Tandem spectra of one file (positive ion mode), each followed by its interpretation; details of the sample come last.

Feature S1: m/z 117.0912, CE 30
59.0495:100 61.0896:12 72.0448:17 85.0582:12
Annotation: Ion formula C6H13O2+; adduct and structure open. Observed at 1.3 min.
Annotated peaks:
  m/z 59.0495 C3H7O+

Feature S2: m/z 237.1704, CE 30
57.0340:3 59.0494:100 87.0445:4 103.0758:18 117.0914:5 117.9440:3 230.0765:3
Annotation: Ion C11H25O5+, likely [M+H]+ of C11H24O5; structure open. Observed at 1.3 min.
Annotated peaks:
  m/z 59.0494 C3H7O+
  m/z 103.0758 C5H11O2+
  m/z 117.0914 C6H13O2+

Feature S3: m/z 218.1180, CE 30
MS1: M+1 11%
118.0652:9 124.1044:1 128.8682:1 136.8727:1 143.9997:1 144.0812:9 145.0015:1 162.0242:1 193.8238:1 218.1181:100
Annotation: Ion formula C13H16NO2+; adduct and structure open. Observed at 1.3 min.
Annotated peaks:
  m/z 118.0652 C8H8N+
  m/z 144.0812 C10H10N+
  m/z 218.1181 C13H16NO2+ (precursor)

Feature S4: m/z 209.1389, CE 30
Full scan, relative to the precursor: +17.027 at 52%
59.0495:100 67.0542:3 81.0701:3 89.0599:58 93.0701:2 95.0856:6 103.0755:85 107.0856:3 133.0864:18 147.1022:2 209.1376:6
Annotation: Ion formula C9H21O5+; adduct and structure open. Observed at 1.3 min.
Annotated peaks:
  m/z 59.0495 C3H7O+
  m/z 89.0599 C4H9O2+
  m/z 95.0856 C7H11+
  m/z 103.0755 C5H11O2+
  m/z 133.0864 C6H13O3+
  m/z 209.1376 C9H21O5+ (precursor)

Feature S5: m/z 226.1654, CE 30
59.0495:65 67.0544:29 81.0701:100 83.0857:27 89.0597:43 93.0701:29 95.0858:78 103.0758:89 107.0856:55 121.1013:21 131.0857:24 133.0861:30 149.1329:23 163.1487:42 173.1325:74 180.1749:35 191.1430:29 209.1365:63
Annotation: Ion formula C9H24NO5+; adduct and structure open. Another ion of the same compound would help confirm this. Observed at 1.3 min.
Annotated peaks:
  m/z 59.0495 C3H7O+
  m/z 67.0544 C5H7+
  m/z 81.0701 C6H9+
  m/z 83.0857 C6H11+
  m/z 89.0597 C4H9O2+
  m/z 93.0701 C7H9+
  m/z 95.0858 C7H11+
  m/z 103.0758 C5H11O2+
  m/z 107.0856 C8H11+
  m/z 133.0861 C6H13O3+

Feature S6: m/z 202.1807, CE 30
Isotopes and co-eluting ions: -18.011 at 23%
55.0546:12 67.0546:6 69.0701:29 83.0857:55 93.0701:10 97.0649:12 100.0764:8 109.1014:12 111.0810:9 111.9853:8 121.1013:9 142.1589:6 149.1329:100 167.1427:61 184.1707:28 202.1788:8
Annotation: Ion C11H24NO2+, likely [M+H]+ of C11H23NO2; structure open. Observed at 1.3 min.
Ranked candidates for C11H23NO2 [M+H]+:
  11-hydroxyundecanamide, NC(=O)CCCCCCCCCCO, p=12%
  3-hydroxyundecanamide, CCCCCCCCC(O)CC(N)=O, p=11%
  11-aminoundecanoicacid, NCCCCCCCCCCC(=O)O, p=5%
  other, p=72%
Annotated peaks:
  m/z 55.0546 C4H7+
  m/z 67.0546 C5H7+
  m/z 69.0701 C5H9+
  m/z 83.0857 C6H11+
  m/z 93.0701 C7H9+
  m/z 97.0649 C6H9O+
  m/z 100.0764 C5H10NO+
  m/z 109.1014 C8H13+
  m/z 111.0810 C7H11O+
  m/z 121.1013 C9H13+
  m/z 142.1589 C9H20N+
  m/z 149.1329 C11H17+
  m/z 167.1427 C11H19O+
  m/z 184.1707 C11H22NO+
  m/z 202.1788 C11H24NO2+ (precursor)

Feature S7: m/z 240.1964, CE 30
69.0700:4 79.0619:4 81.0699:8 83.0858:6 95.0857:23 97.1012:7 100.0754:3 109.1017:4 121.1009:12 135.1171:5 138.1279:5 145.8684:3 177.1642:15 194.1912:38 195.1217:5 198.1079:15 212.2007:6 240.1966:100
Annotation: Ion formula C14H26NO2+; adduct and structure open. Observed at 1.4 min.
Annotated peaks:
  m/z 69.0700 C5H9+
  m/z 81.0699 C6H9+
  m/z 83.0858 C6H11+
  m/z 95.0857 C7H11+
  m/z 97.1012 C7H13+
  m/z 100.0754 C5H10NO+
  m/z 109.1017 C8H13+
  m/z 121.1009 C9H13+
  m/z 135.1171 C10H15+
  m/z 138.1279 C9H16N+
  m/z 177.1642 C13H21+
  m/z 194.1912 C13H24N+
  m/z 212.2007 C13H26NO+
  m/z 240.1966 C14H26NO2+ (precursor)

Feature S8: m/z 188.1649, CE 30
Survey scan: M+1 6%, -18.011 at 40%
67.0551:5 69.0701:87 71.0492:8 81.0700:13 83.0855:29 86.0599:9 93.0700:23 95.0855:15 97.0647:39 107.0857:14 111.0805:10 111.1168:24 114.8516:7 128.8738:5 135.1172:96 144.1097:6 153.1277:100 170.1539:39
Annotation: Ion formula C10H22NO2+; adduct and structure open. Observed at 1.4 min.
Annotated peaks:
  m/z 67.0551 C5H7+
  m/z 69.0701 C5H9+
  m/z 71.0492 C4H7O+
  m/z 81.0700 C6H9+
  m/z 83.0855 C6H11+
  m/z 93.0700 C7H9+
  m/z 95.0855 C7H11+
  m/z 97.0647 C6H9O+
  m/z 107.0857 C8H11+
  m/z 111.0805 C7H11O+
  m/z 111.1168 C8H15+
  m/z 135.1172 C10H15+
  m/z 153.1277 C10H17O+
  m/z 170.1539 C10H20NO+

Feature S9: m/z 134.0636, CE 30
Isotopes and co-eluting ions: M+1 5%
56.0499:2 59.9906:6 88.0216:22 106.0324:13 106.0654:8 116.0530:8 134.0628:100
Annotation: Ion C5H12NOS+, likely [M+H]+ of C5H11NOS; structure open. Observed at 1.4 min.
Annotated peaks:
  m/z 56.0499 C3H6N+
  m/z 59.9906 CH2NS+
  m/z 88.0216 C3H6NS+
  m/z 106.0324 C3H8NOS+
  m/z 116.0530 C5H10NS+
  m/z 134.0628 C5H12NOS+ (precursor)

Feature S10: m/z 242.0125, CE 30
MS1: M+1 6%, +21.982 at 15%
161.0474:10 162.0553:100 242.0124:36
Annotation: Ion C9H8NO5S+, likely [M+H]+ of C9H7NO5S; structure open. Observed at 1.4 min.
Ranked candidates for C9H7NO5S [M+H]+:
  (8-hydroxyquinolin-5-yl) hydrogen sulfate, O=S(=O)(O)Oc1ccc(O)c2ncccc12, p=12%
  other, p=88%
Annotated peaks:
  m/z 161.0474 C9H7NO2+•
  m/z 162.0553 C9H8NO2+
  m/z 242.0124 C9H8NO5S+ (precursor)

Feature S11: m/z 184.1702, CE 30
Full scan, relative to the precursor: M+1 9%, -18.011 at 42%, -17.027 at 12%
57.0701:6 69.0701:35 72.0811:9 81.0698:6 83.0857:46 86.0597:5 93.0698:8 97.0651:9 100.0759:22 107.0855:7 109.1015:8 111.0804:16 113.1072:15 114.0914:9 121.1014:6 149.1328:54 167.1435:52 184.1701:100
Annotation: Ion formula C11H22NO+; adduct and structure open. Observed at 1.5 min.
Ranked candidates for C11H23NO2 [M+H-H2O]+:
  3-hydroxyundecanamide, CCCCCCCCC(O)CC(N)=O, p=28%
  5-hydroxyundecanamide, CCCCCCC(O)CCCC(N)=O, p=4%
  other, p=68%
Annotated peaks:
  m/z 57.0701 C4H9+
  m/z 69.0701 C5H9+
  m/z 72.0811 C4H10N+
  m/z 81.0698 C6H9+
  m/z 83.0857 C6H11+
  m/z 86.0597 C4H8NO+
  m/z 93.0698 C7H9+
  m/z 97.0651 C6H9O+
  m/z 100.0759 C5H10NO+
  m/z 107.0855 C8H11+
  m/z 109.1015 C8H13+
  m/z 111.0804 C7H11O+
  m/z 114.0914 C6H12NO+
  m/z 121.1014 C9H13+
  m/z 149.1328 C11H17+
  m/z 167.1435 C11H19O+
  m/z 184.1701 C11H22NO+ (precursor)

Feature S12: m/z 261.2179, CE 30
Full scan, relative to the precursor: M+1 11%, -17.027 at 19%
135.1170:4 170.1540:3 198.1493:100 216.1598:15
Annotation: Ion formula C13H29N2O3+; adduct and structure open. Observed at 1.5 min.
Annotated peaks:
  m/z 198.1493 C11H20NO2+
  m/z 216.1598 C11H22NO3+

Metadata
Sample origin: Homo sapiens
Acquired on: Thermo Q Exactive Plus Orbitrap
Material: jejunum lumen supernatant
Time: time point 19
Method: HILIC, positive mode
This injection: factor: Time point 19
Data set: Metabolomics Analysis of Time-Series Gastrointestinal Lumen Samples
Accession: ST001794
